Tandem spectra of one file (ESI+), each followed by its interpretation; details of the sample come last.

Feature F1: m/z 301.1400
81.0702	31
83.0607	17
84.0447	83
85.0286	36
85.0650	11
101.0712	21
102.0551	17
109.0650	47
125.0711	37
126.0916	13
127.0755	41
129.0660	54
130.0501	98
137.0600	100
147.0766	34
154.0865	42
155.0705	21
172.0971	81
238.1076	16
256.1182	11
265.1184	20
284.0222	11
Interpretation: Ion C13H21N2O6+, likely [M+H]+ of C13H20N2O6; structure open. Class: Carboxylic acids and derivatives. (p = 0.94). Observed at 0.7 min.
Peaks:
  265.1184 C13H17N2O4+
  256.1182 C12H18NO5+
  238.1076 C12H16NO4+
  172.0971 C8H14NO3+
  155.0705 C8H11O3+
  154.0865 C8H12NO2+
  147.0766 C5H11N2O3+
  137.0600 C8H9O2+
  130.0501 C5H8NO3+
  129.0660 C5H9N2O2+
  127.0755 C7H11O2+
  126.0916 C7H12NO+
  125.0711 C6H9N2O+
  109.0650 C7H9O+
  102.0551 C4H8NO2+
  101.0712 C4H9N2O+
  85.0650 C5H9O+
  85.0286 C4H5O2+
  84.0447 C4H6NO+
  83.0607 C4H7N2+
  81.0702 C6H9+

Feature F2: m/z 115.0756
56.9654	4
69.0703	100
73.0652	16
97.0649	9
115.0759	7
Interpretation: Ion C6H11O2+, likely [M+H]+ of C6H10O2; structure open. (p = 0.95). Observed at 0.7 min.
Peaks:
  115.0759 C6H11O2+ (precursor)
  97.0649 C6H9O+
  73.0652 C4H9O+
  69.0703 C5H9+

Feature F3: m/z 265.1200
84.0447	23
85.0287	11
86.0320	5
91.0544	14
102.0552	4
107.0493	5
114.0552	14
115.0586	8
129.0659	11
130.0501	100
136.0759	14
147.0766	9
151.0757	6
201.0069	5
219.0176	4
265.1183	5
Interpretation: Formula C13H16N2O4, ion [M+H]+. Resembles Phenylacetylglutamine (NC(=O)CCC(NC(=O)Cc1ccccc1)C(=O)O) but not peak for peak; possibly an isomer. Possibly an in-source product of F1. Observed at 0.7 min.
Peaks:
  265.1183 C13H17N2O4+ (precursor)
  147.0766 C5H11N2O3+
  136.0759 C8H10NO+
  130.0501 C5H8NO3+
  129.0659 C5H9N2O2+
  102.0552 C4H8NO2+
  91.0544 C7H7+
  84.0447 C4H6NO+

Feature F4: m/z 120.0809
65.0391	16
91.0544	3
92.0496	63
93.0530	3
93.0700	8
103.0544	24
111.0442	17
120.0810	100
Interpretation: Composition C8H10N+; not identified further. May be an in-source fragment. (p = 1.00). Observed at 0.7 min.
Peaks:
  120.0810 C8H10N+ (precursor)
  103.0544 C8H7+
  93.0700 C7H9+
  92.0496 C6H6N+
  91.0544 C7H7+
  65.0391 C5H5+

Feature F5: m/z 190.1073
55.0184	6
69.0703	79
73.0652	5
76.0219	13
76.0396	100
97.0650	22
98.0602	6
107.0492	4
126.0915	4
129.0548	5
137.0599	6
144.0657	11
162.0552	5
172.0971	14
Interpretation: Composition C8H16NO4+; not identified further. Class: Carboxylic acids and derivatives. (p = 1.00). Observed at 0.7 min.
Peaks:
  172.0971 C8H14NO3+
  144.0657 C6H10NO3+
  137.0599 C8H9O2+
  129.0548 C6H9O3+
  126.0915 C7H12NO+
  107.0492 C7H7O+
  98.0602 C5H8NO+
  97.0650 C6H9O+
  76.0396 C2H6NO2+
  73.0652 C4H9O+
  69.0703 C5H9+
  55.0184 C3H3O+

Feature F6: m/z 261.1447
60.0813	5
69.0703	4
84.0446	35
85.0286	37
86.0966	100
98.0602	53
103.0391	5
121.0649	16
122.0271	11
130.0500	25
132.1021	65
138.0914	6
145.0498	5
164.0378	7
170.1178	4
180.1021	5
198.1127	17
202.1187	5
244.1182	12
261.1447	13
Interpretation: C11H20N2O5, [M+H]+: gamma-Glutamylleucine or an isomer (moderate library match). CC(C)CC(NC(=O)CCC(N)C(=O)O)C(=O)O. (Organic acids and derivatives > Carboxylic acids and derivatives). Observed at 0.8 min.
Peaks:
  261.1447 C11H21N2O5+ (precursor)
  244.1182 C11H18NO5+
  198.1127 C10H16NO3+
  170.1178 C9H16NO2+
  132.1021 C6H14NO2+
  130.0500 C5H8NO3+
  86.0966 C5H12N+
  84.0446 C4H6NO+

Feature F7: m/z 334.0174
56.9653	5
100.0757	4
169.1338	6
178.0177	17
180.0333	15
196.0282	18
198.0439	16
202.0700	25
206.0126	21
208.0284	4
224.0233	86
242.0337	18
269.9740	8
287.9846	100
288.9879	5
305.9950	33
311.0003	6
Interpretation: Not annotated. Observed at 0.8 min.

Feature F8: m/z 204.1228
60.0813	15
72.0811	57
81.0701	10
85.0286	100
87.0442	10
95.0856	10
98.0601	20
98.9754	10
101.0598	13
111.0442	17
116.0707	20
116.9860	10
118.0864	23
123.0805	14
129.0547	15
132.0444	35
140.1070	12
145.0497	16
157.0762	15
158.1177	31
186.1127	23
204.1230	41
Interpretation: Composition C9H18NO4+; not identified further. (p = 1.00). Observed at 0.8 min.
Peaks:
  204.1230 C9H18NO4+ (precursor)
  186.1127 C9H16NO3+
  158.1177 C8H16NO2+
  145.0497 C6H9O4+
  140.1070 C8H14NO+
  129.0547 C6H9O3+
  123.0805 C8H11O+
  118.0864 C5H12NO2+
  116.0707 C5H10NO2+
  111.0442 C6H7O2+
  101.0598 C5H9O2+
  98.0601 C5H8NO+
  95.0856 C7H11+
  87.0442 C4H7O2+
  85.0286 C4H5O2+
  81.0701 C6H9+
  72.0811 C4H10N+
  60.0813 C3H10N+

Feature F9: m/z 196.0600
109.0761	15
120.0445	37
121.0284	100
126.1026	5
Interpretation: Ion C9H10NO4+, likely [M+H]+ of C9H9NO4; structure open. Class: Benzene and substituted derivatives. (p = 0.97). Observed at 0.8 min.
Peaks:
  121.0284 C7H5O2+
  120.0445 C7H6NO+
Structure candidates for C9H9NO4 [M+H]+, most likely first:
  9% Salicyluric acid, O=C(O)CNC(=O)c1ccccc1O
  5% 4-Hydroxyhippuric acid, O=C(O)CNC(=O)c1ccc(O)cc1
  4% m-Hydroxyhippuric acid, O=C(O)CNC(=O)c1cccc(O)c1
  82% other

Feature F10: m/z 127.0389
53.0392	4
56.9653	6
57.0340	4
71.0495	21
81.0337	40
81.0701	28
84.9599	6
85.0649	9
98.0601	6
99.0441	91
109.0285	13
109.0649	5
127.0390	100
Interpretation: Composition C6H7O3+; not identified further. (p = 1.00). Observed at 0.8 min.
Peaks:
  127.0390 C6H7O3+ (precursor)
  109.0285 C6H5O2+
  99.0441 C5H7O2+
  81.0337 C5H5O+
  71.0495 C4H7O+
  57.0340 C3H5O+
  53.0392 C4H5+

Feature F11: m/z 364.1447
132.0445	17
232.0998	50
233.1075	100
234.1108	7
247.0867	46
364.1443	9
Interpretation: Ion C24H18N3O+, likely [M+H]+ of C24H17N3O; structure open. Class: Indoles and derivatives. (p = 0.99). Observed at 0.8 min.
Peaks:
  364.1443 C24H18N3O+ (precursor)
  247.0867 C16H11N2O+
  233.1075 C16H13N2+
  232.0998 C16H12N2+•
  132.0445 C8H6NO+

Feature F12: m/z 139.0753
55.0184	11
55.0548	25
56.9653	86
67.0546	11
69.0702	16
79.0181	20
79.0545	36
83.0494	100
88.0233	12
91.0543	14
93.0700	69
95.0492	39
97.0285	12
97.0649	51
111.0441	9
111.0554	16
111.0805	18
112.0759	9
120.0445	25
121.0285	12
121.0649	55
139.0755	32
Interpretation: Composition C8H11O2+; not identified further. (p = 1.00). Observed at 0.8 min.
Peaks:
  139.0755 C8H11O2+ (precursor)
  121.0649 C8H9O+
  111.0805 C7H11O+
  111.0441 C6H7O2+
  97.0649 C6H9O+
  97.0285 C5H5O2+
  95.0492 C6H7O+
  93.0700 C7H9+
  91.0543 C7H7+
  83.0494 C5H7O+
  79.0545 C6H7+
  79.0181 C5H3O+
  69.0702 C5H9+
  67.0546 C5H7+
  55.0548 C4H7+
  55.0184 C3H3O+

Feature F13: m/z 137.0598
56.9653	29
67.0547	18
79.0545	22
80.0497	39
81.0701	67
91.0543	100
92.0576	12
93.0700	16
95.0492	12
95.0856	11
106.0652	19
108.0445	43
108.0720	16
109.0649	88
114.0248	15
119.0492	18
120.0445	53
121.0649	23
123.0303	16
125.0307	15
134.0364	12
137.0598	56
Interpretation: Composition C8H9O2+; not identified further. May be an in-source fragment. (p = 1.00). Observed at 0.9 min.
Peaks:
  137.0598 C8H9O2+ (precursor)
  119.0492 C8H7O+
  109.0649 C7H9O+
  95.0492 C6H7O+
  93.0700 C7H9+
  91.0543 C7H7+
  81.0701 C6H9+
  79.0545 C6H7+
  67.0547 C5H7+

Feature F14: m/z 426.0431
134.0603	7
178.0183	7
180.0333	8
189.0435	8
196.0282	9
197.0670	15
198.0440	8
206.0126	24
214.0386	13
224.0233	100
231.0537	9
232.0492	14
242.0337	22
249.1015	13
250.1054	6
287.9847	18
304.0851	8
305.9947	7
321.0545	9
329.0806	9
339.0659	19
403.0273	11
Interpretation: Not annotated. Observed at 0.9 min.

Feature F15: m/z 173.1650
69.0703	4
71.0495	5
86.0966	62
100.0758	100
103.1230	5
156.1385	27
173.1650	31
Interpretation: Ion C9H21N2O+, likely [M+H]+ of C9H20N2O; structure open. (p = 0.94). Observed at 0.9 min.
Peaks:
  173.1650 C9H21N2O+ (precursor)
  156.1385 C9H18NO+
  103.1230 C5H15N2+
  100.0758 C5H10NO+
  86.0966 C5H12N+
  71.0495 C4H7O+
  69.0703 C5H9+

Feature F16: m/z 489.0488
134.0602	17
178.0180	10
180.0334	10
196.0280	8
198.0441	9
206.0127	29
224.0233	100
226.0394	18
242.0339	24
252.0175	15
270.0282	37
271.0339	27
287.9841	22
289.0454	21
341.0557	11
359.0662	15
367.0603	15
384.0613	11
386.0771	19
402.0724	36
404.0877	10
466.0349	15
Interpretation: Not annotated. Observed at 0.9 min.

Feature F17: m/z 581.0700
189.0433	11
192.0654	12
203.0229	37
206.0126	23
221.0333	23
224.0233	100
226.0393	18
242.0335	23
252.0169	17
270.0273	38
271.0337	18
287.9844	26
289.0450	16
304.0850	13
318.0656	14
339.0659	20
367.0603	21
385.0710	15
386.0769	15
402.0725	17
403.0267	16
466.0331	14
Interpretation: No confident match or formula. Observed at 0.9 min.

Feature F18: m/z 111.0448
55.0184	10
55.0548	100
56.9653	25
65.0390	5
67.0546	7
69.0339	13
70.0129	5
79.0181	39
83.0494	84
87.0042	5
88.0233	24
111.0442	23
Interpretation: Composition C6H7O2+; not identified further. (p = 0.98). Observed at 0.9 min.
Peaks:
  111.0442 C6H7O2+ (precursor)
  83.0494 C5H7O+
  79.0181 C5H3O+
  69.0339 C4H5O+
  67.0546 C5H7+
  65.0390 C5H5+
  55.0548 C4H7+
  55.0184 C3H3O+

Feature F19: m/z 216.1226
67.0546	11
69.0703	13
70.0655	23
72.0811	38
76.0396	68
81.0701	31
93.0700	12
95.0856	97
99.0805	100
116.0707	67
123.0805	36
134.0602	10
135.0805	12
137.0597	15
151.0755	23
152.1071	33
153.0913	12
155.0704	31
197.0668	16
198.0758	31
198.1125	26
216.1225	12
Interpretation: Ion C10H18NO4+, likely [M+H]+ of C10H17NO4; structure open. Class: Carboxylic acids and derivatives. (p = 0.93). Observed at 0.9 min.
Peaks:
  216.1225 C10H18NO4+ (precursor)
  198.1125 C10H16NO3+
  155.0704 C8H11O3+
  153.0913 C9H13O2+
  152.1071 C9H14NO+
  151.0755 C9H11O2+
  137.0597 C8H9O2+
  135.0805 C9H11O+
  134.0602 C8H8NO+
  123.0805 C8H11O+
  116.0707 C5H10NO2+
  99.0805 C6H11O+
  95.0856 C7H11+
  93.0700 C7H9+
  81.0701 C6H9+
  76.0396 C2H6NO2+
  72.0811 C4H10N+
  70.0655 C4H8N+
  69.0703 C5H9+
  67.0546 C5H7+

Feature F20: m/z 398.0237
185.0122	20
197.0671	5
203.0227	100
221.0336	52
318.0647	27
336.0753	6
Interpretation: Not annotated. Observed at 0.9 min.

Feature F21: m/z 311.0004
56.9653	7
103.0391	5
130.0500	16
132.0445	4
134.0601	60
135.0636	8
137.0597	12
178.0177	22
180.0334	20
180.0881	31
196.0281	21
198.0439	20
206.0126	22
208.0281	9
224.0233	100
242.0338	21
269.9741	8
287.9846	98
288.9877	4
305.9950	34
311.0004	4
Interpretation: Unassigned. Observed at 0.9 min.

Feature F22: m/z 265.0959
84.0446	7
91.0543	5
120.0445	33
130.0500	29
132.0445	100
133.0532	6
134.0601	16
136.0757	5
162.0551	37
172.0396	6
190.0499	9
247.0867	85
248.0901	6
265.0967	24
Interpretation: Ion C16H13N2O2+, likely [M+H]+ of C16H12N2O2; structure open. (p = 0.99). Observed at 1.0 min.
Peaks:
  265.0967 C16H13N2O2+ (precursor)
  247.0867 C16H11N2O+
  172.0396 C10H6NO2+
  162.0551 C9H8NO2+
  134.0601 C8H8NO+
  132.0445 C8H6NO+
  120.0445 C7H6NO+
  91.0543 C7H7+
  84.0446 C4H6NO+
Structure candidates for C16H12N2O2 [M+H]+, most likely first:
  11% 2-(3-oxo-1,2-dihydroindol-2-yl)-1,2-dihydroindol-3-one, O=C1c2ccccc2NC1C1Nc2ccccc2C1=O
  3% 1-(3-oxo-1,2-dihydroindol-2-yl)-2H-indol-3-one, O=C1CN(C2Nc3ccccc3C2=O)c2ccccc21
  86% other

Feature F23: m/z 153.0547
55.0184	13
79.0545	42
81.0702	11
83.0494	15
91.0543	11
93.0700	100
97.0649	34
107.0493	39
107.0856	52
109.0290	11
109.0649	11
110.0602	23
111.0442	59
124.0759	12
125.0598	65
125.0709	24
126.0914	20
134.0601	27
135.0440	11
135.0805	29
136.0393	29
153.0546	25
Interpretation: Composition C8H9O3+; not identified further. (p = 1.00). Observed at 1.0 min.
Peaks:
  153.0546 C8H9O3+ (precursor)
  135.0440 C8H7O2+
  125.0598 C7H9O2+
  111.0442 C6H7O2+
  109.0649 C7H9O+
  109.0290 C6H5O2+
  107.0493 C7H7O+
  97.0649 C6H9O+
  91.0543 C7H7+
  83.0494 C5H7O+
  81.0702 C6H9+
  79.0545 C6H7+
  55.0184 C3H3O+

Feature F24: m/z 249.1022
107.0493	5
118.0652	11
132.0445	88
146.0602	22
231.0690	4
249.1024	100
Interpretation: Ion C16H13N2O+, likely [M+H]+ of C16H12N2O; structure open. Class: Indoles and derivatives. (p = 0.91). Observed at 1.0 min.
Peaks:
  249.1024 C16H13N2O+ (precursor)
  146.0602 C9H8NO+
  132.0445 C8H6NO+
  118.0652 C8H8N+
  107.0493 C7H7O+
Structure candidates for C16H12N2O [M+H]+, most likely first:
  33% 2-(1H-indol-3-yl)-1,2-dihydroindol-3-one, O=C1c2ccccc2NC1c1c[nH]c2ccccc12
  4% 3-(1H-indol-3-yl)-1,3-dihydroindol-2-one, OC1=Nc2ccccc2C1c1c[nH]c2ccccc12 (in silico)
  4% 2-(1H-indol-3-ylmethylideneamino)benzaldehyde, O=Cc1ccccc1N=Cc1c[nH]c2ccccc12
  59% other

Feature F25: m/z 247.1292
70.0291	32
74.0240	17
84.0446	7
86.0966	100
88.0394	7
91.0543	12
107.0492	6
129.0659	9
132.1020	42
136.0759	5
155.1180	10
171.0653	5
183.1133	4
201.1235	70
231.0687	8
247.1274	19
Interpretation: Ion C10H19N2O5+, likely [M+H]+ of C10H18N2O5; structure open. (p = 0.97). Observed at 1.0 min.
Peaks:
  247.1274 C10H19N2O5+ (precursor)
  201.1235 C9H17N2O3+
  183.1133 C9H15N2O2+
  171.0653 C8H11O4+
  155.1180 C8H15N2O+
  136.0759 C8H10NO+
  132.1020 C6H14NO2+
  129.0659 C5H9N2O2+
  107.0492 C7H7O+
  91.0543 C7H7+
  88.0394 C3H6NO2+
  86.0966 C5H12N+
  84.0446 C4H6NO+
  74.0240 C2H4NO2+
  70.0291 C3H4NO+
Structure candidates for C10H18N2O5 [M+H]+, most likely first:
  43% beta-Aspartylleucine, CC(C)CC(NC(=O)CC(N)C(=O)O)C(=O)O
  3% Asp-Ile, CCC(C)C(NC(=O)C(N)CC(=O)O)C(=O)O
  54% other

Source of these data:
Organism or sample type: Homo sapiens
Instrument: Q Exactive
Preparation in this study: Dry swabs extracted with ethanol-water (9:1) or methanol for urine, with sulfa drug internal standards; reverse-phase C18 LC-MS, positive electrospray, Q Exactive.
Clinical group: healthy
Extract: methanol
Material: urine
Method: C18 positive ESI, Q Exactive
Title: Amerindians UrbanizationGradient
Keywords: feces, urine, skin, urban
